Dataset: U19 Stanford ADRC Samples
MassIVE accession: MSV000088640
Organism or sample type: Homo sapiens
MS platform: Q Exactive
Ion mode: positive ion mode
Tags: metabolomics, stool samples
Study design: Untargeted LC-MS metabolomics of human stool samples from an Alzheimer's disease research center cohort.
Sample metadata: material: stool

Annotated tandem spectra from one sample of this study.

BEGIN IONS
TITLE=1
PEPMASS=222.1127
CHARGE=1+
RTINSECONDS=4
58.066 53 C3H8N+
91.054 14 C7H7+
93.070 14 C7H9+
113.964 28
119.049 51 C8H7O+
121.065 11 C8H9O+
135.044 16 C8H7O2+ loss of C4H9NO
137.964 7
141.959 36
155.975 20
156.982 8
159.969 22
163.039 10 C9H7O3+ loss of C3H9N
165.055 19 C9H9O3+ loss of C3H7N
177.957 11
178.123 48 C11H16NO+ loss of CO2
200.973 19
222.113 100 precursor
END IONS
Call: Ion formula C12H16NO3+; adduct and structure open. (p = 1.00)

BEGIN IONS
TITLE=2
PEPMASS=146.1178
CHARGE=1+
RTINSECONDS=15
60.081 42 C3H10N+ loss of C4H6O2
84.045 89 C4H6NO+ loss of C3H10O
84.081 32 C5H10N+ loss of C2H6O2
86.060 4
87.044 81 C4H7O2+ loss of C3H9N
88.039 11 C3H6NO2+ loss of C4H10
88.047 4
100.076 4 C5H10NO+ loss of C2H6O
102.055 25 C4H8NO2+ loss of C3H8
130.050 36
130.087 14 C6H12NO2+ loss of CH4
146.118 100 precursor
END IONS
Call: Ion formula C7H16NO2+; adduct and structure open. (p = 1.00)

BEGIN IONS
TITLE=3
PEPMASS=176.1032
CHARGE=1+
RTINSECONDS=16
60.056 14
70.065 77 C4H8N+
71.069 5
72.081 6
74.060 5
87.044 3
112.076 6
113.071 64 C5H9N2O+ loss of CH5NO2
114.055 12 C5H8NO2+ loss of CH6N2O
114.074 4
115.087 24 C5H11N2O+ loss of CH3NO2
116.071 24 C5H10NO2+ from *CCCC(N)C(=O)O
130.087 5
130.098 6 C5H12N3O+ loss of CH2O2
158.092 4
159.077 100 C6H11N2O3+ loss of NH3
160.080 7
176.103 5 precursor
END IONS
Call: Neutral formula C6H13N3O3 ([M+H]+); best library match Citrulline, SMILES NC(=O)NCCCC(N)C(=O)O. Regioisomers cannot be ruled out by MS2. Compound class: Carboxylic acids and derivatives.

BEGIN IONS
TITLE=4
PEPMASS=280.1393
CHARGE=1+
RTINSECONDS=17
72.081 21 C4H10N+
81.034 8 C5H5O+
84.081 13 C5H10N+
97.029 12 C5H5O2+
114.066 9
118.086 24 C5H12NO2+
127.039 7 C6H7O3+
130.087 20 C6H12NO2+
180.066 8 C9H10NO3+
196.097 10 C10H14NO3+ loss of CH8O4
198.113 10 C10H16NO3+ loss of CH6O4
216.123 39 C10H18NO4+ loss of CH2O2 + H2O
234.134 12 C10H20NO5+ loss of CH2O2
244.118 43 C11H18NO5+ loss of 2 H2O
262.092 12
262.129 100 C11H20NO6+ loss of H2O
263.132 14
280.140 21 precursor
END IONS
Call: C11H22NO7+; most likely C11H21NO7 as [M+H]+. No structure assigned. Class: Carboxylic acids and derivatives. (p = 0.97).
Possible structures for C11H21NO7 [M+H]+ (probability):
- 0.15 N-(1-Deoxy-1-fructosyl)valine, CC(C)C(NCC1(O)OC(CO)C(O)C1O)C(=O)O
- 0.08 CC(C)C(NCC(=O)C(O)C(O)C(O)CO)C(=O)O
- 0.07 N-(1-deoxy-fructopyranos-1-yl)-valine betaine, CC(C)C(NCC1(O)OCC(O)C(O)C1O)C(=O)O
- 0.70 other

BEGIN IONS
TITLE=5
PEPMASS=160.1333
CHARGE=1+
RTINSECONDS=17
55.055 9 C4H7+
60.081 30 C3H10N+
70.065 6 C4H8N+ loss of C4H10O2
72.045 2 C3H6NO+ loss of C5H12O
83.049 3 C5H7O+ loss of C3H11NO
84.045 2 C4H6NO+ loss of C4H12O
100.076 2 C5H10NO+ loss of C3H8O
101.060 38 C5H9O2+ loss of C3H9N
102.055 2 C4H8NO2+ loss of C4H10
102.063 3
103.039 2
113.071 3
113.964 6
114.055 2
114.092 2 C6H12NO+ loss of C2H6O
142.087 1
144.066 2
160.133 100 precursor
END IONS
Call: Ion formula C8H18NO2+; adduct and structure open. (p = 1.00)

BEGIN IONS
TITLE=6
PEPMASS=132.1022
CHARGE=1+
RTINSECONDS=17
69.070 9 C5H9+ loss of CH5NO2
74.024 7 C2H4NO2+ loss of C4H10
86.097 100 C5H12N+ loss of CH2O2
87.100 6
88.039 5 C3H6NO2+ loss of C3H8
90.055 22 C3H8NO2+ loss of C3H6
132.102 10 precursor
END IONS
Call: Ion formula C6H14NO2+; adduct and structure open. Class: Carboxylic acids and derivatives. (p = 1.00)

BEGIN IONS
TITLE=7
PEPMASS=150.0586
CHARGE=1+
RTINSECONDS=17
56.050 99 C3H6N+ loss of C2H6O2S
61.011 30 C2H5S+ loss of C3H7NO2
72.045 5
74.024 4 C2H4NO2+ loss of C3H8S
74.060 8 C3H8NO+ loss of C2H4OS
84.045 8 C4H6NO+ loss of CH6OS
85.048 8
87.026 9 C4H7S+ loss of CH5NO2
100.024 4
102.055 30 C4H8NO2+ loss of CH4S
104.053 100 C4H10NS+ loss of CH2O2
105.056 5
128.020 9
132.066 7
132.102 4
133.032 74 C5H9O2S+ loss of NH3
134.035 4
150.059 12 precursor
END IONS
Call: Putatively Methionine (C5H11NO2S, [M+H]+): CSCCC(N)C(=O)O Regioisomers cannot be ruled out by MS2. Belongs to Organic acids and derivatives / Carboxylic acids and derivatives.

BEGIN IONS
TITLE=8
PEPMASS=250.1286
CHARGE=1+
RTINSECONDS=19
72.081 24 C4H10N+
84.081 10 C5H10N+
101.060 6 C5H9O2+
114.066 19
116.071 11 C5H10NO2+
118.086 8 C5H12NO2+
131.058 10
150.092 9 C9H12NO+
168.102 25 C9H14NO2+ loss of CH6O4
186.113 97 C9H16NO3+ loss of CH2O2 + H2O
187.116 9
196.097 10 C10H14NO3+ loss of 3 H2O
204.123 26 C9H18NO4+ loss of CH2O2
214.108 55 C10H16NO4+ loss of 2 H2O
215.111 6
232.118 100 C10H18NO5+ loss of H2O
233.122 11
250.129 19 precursor
END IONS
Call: C10H20NO6+; most likely C10H19NO6 as [M+H]+. No structure assigned. Class: Carboxylic acids and derivatives. (p = 0.99).
Possible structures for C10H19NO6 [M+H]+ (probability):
- 0.14 CC(C)C(NCC1(O)OCC(O)C1O)C(=O)O (in silico)
- 0.13 CC(C)C(NCC(=O)C(O)C(O)CO)C(=O)O
- 0.04 O=C(O)CCCCNCC1(O)OCC(O)C1O
- 0.69 other

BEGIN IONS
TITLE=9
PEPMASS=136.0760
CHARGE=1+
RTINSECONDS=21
73.029 3
87.100 5
91.054 100 C7H7+ loss of CH3NO
92.058 8
109.065 3
110.035 4
118.065 5 C8H8N+ loss of H2O
119.049 66 C8H7O+ loss of NH3
120.053 5
136.076 80 precursor
END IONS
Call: Ion formula C8H10NO+; adduct and structure open. May be an in-source fragment. (p = 1.00)

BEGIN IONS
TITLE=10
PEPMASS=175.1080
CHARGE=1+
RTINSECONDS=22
60.056 8
70.066 34 C4H8N+
72.081 100 C4H10N+ valine immonium
73.084 4
87.044 4 C4H7O2+ loss of C3H8N2O
113.071 25 C5H9N2O+ loss of C2H6O2
114.055 11 C5H8NO2+ loss of C2H7NO
115.087 10 C5H11N2O+ loss of C2H4O2
116.071 13 C5H10NO2+ from *NC(C(=O)O)C(C)C
118.086 65 C5H12NO2+ from *NC(C(=O)O)C(C)C
119.090 4
129.103 76 C6H13N2O+ loss of CH2O2
130.087 3 C6H12NO2+ loss of CH3NO
130.106 6
159.077 42 C6H11N2O3+ loss of CH4
175.108 4 precursor
END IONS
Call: Level 2: Gly-Val | C7H14N2O3 | [M+H]+ | OC(=O)C(NC(=O)CN)C(C)C. (Organic acids and derivatives > Carboxylic acids and derivatives)

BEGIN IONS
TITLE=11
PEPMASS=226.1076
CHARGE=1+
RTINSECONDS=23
55.055 15 C4H7+
70.065 8 C4H8N+
83.049 6 C5H7O+
87.044 8 C4H7O2+
101.060 55 C5H9O2+
108.045 21 C6H6NO+
114.066 8
116.071 9 C5H10NO2+
122.060 6 C7H8NO+
126.055 30 C6H8NO2+
128.071 7 C6H10NO2+ loss of C5H6O2
140.071 5 C7H10NO2+ loss of C4H6O2
167.070 9 C9H11O3+ loss of C2H5NO
168.113 6
208.097 55 C11H14NO3+ loss of H2O
209.092 5
209.101 6
226.108 100 precursor
END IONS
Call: C11H16NO4+; most likely C11H15NO4 as [M+H]+. No structure assigned. (p = 0.82)

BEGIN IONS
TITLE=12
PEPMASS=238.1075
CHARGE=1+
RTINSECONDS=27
55.055 8
87.044 11 C4H7O2+
101.060 14
113.059 9
123.044 6 C7H7O2+
136.040 5
136.076 100 C8H10NO+
140.034 6
140.071 18
152.071 10
164.034 5
165.055 46 C9H9O3+ loss of C3H7NO
182.082 63 C9H12NO3+ loss of C3H4O
192.077 8
193.098 34
220.072 9
220.097 15 C12H14NO3+ loss of H2O
238.108 44 precursor
END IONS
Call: [M+H]+ of C12H15NO4; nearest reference CCC(=O)NC(Cc1ccc(O)cc1)C(=O)O, or a close isomer.

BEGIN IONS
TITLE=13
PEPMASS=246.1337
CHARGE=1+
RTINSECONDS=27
70.065 100 C4H8N+
72.081 27 C4H10N+
84.045 12 C4H6NO+
84.081 13 C5H10N+
86.097 52 C5H12N+
116.071 8 C5H10NO2+
118.086 14 C5H12NO2+
129.103 10
131.058 10
148.061 8 C5H10NO4+ loss of C6H10O
176.118 11
182.118 13 C10H16NO2+ loss of CH2O2 + H2O
183.113 14
200.129 41 C10H18NO3+ loss of CH2O2
228.123 22 C11H18NO4+ loss of H2O
228.135 13
229.119 13
246.134 44 precursor
END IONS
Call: C11H20NO5+; most likely C11H19NO5 as [M+H]+. No structure assigned. Class: Carboxylic acids and derivatives. (p = 0.77)

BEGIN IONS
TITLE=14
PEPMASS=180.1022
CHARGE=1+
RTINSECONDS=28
72.045 2 C3H6NO+
84.045 2 C4H6NO+ loss of C6H8O
85.029 7 C4H5O2+ loss of C6H9N
87.044 2 C4H7O2+ loss of C6H7N
96.044 2 C5H6NO+ loss of C5H8O
111.969 6
119.049 4 C8H7O+ loss of C2H7NO
121.076 3
123.044 6 C7H7O2+ loss of C3H7N
127.039 4
134.097 2 C9H12N+ loss of CH2O2
135.092 2
136.076 17 C8H10NO+ loss of C2H4O
147.044 4
162.076 4
162.091 5 C10H12NO+ loss of H2O
165.055 8
180.102 100 precursor
END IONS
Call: Ion formula C10H14NO2+; adduct and structure open. May be an in-source fragment. (p = 0.99)

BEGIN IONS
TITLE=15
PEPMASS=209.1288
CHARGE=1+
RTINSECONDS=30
55.055 3 C4H7+
87.044 9 C4H7O2+
101.060 8 C5H9O2+
109.076 4 C6H9N2+
110.060 8 C6H8NO+ loss of C5H9NO
111.055 3 C5H7N2O+ loss of C6H10O
123.092 4 C7H11N2+ loss of C4H6O2
125.082 2
137.108 3 C8H13N2+ loss of C3H4O2
149.060 5 C9H9O2+ loss of C2H8N2
164.071 2 C9H10NO2+ loss of C2H7N
165.066 5 C8H9N2O2+ loss of C3H8
180.102 3 C10H14NO2+ loss of CH3N
191.118 9 C11H15N2O+ loss of H2O
192.102 4 C11H14NO2+ loss of NH3
193.098 2 C10H13N2O2+ loss of CH4
193.109 4
209.129 100 precursor
END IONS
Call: Ion formula probably C11H17N2O2+. (p = 0.85)

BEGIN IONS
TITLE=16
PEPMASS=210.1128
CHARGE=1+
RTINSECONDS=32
55.055 23 C4H7+
59.050 4 C3H7O+
83.049 10 C5H7O+
87.044 12 C4H7O2+
101.060 42 C5H9O2+
105.034 3
110.060 90 C6H8NO+
111.055 4
111.064 6
124.076 3
126.055 7 C6H8NO2+ loss of C5H8O
126.092 3
149.060 7 C9H9O2+ loss of C2H7NO
166.086 4 C9H12NO2+ loss of C2H4O
193.098 4
193.134 24
194.093 5
210.113 100 precursor
END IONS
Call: Ion formula C11H16NO3+; adduct and structure open. (p = 0.99).
Possible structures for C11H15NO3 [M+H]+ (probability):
- 0.06 5-(4-methyl-2-oxo-1-pyridinyl)pentanoic acid, Cc1ccn(CCCCC(=O)O)c(=O)c1
- 0.04 5-(3-methyl-2-oxo-1-pyridinyl)pentanoic acid, Cc1cccn(CCCCC(=O)O)c1=O
- 0.90 other

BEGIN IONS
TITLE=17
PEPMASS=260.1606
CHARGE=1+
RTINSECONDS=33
69.070 3
83.061 41 C4H7N2+
84.045 38 C4H6NO+
86.097 50 C5H12N+
101.071 7 C4H9N2O+
129.066 25 C5H9N2O2+
132.102 29 C6H14NO2+
143.118 8 C7H15N2O+
169.134 3
196.145 24 C10H18N3O+ loss of CH2O2 + H2O
197.129 74 C10H17N2O2+ loss of CH5NO2
198.132 9
225.123 4
242.150 100 C11H20N3O3+ loss of H2O
243.134 39 C11H19N2O4+ loss of NH3
243.153 12
244.137 5
END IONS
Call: C11H22N3O4+; most likely C11H21N3O4 as [M+H]+. No structure assigned. Class: Carboxylic acids and derivatives. (p = 1.00).
Possible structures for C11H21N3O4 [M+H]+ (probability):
- 0.10 Gln-Ile, CCC(C)C(NC(=O)C(N)CCC(N)=O)C(=O)O
- 0.06 Gln-Leu, CC(C)CC(NC(=O)C(N)CCC(N)=O)C(=O)O
- 0.84 other

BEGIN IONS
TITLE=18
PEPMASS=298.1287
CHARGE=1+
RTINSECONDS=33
91.054 14 C7H7+
101.060 12
120.081 44 C8H10N+
131.058 22
132.081 23 C9H10N+
144.081 12 C10H10N+
156.081 11 C11H10N+
166.086 14 C9H12NO2+
181.097 13
198.092 15 C13H12NO+
216.102 14 C13H14NO2+ loss of CH6O4
234.113 94 C13H16NO3+ loss of CH2O2 + H2O
235.116 13
252.123 15 C13H18NO4+ loss of CH2O2
262.108 74 C14H16NO4+ loss of 2 H2O
263.111 14
280.118 100 C14H18NO5+ loss of H2O
281.122 17
END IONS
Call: Level 3: related to the [M+H]+ ion of a known compound, O=CC(NC(Cc1ccccc1)C(=O)O)C(O)C(O)C(O)CO, with -CH2O (-30.0106 Da). Likely C14H19NO6, observed as [M+H]+. Treat the relationship as a lead only.

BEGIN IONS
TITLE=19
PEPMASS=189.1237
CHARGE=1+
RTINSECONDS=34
69.070 4 C5H9+
75.056 24 C2H7N2O+
86.097 100 C5H12N+
87.100 6
126.092 12 C7H12NO+ loss of CH5NO2
132.102 47 C6H14NO2+ loss of C2H3NO
133.105 3
143.118 69 C7H15N2O+ loss of CH2O2
144.102 9 C7H14NO2+ loss of CH3NO
144.121 5
172.097 3
189.124 3 precursor
END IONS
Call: Ion formula C8H17N2O3+; adduct and structure open. Class: Carboxylic acids and derivatives. (p = 1.00)

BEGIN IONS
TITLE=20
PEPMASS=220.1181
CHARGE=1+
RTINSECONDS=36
60.045 13
69.070 4 C5H9+
72.045 9 C3H6NO+
85.065 8 C5H9O+
86.097 10 C5H12N+
90.055 100 C3H8NO2+
91.058 3
95.049 4 C6H7O+
98.024 7 C4H4NO2+
103.075 7 C5H11O2+ from *C(O)C(C)(C)CO
116.034 16 C4H6NO3+ from *C(=O)NCCC(=O)O
124.076 11 C7H10NO+ loss of C2H8O4
132.102 10
142.087 6 C7H12NO2+ loss of C2H6O3
173.129 5
184.097 22 C9H14NO3+ loss of 2 H2O
202.108 31 C9H16NO4+ loss of H2O
220.118 34 precursor
END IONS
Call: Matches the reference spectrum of pantothenic acid. Formula C9H17NO5, ion [M+H]+, structure O=C(O)CCNC(=O)C(O)C(C)(C)CO. Belongs to Organooxygen compounds.
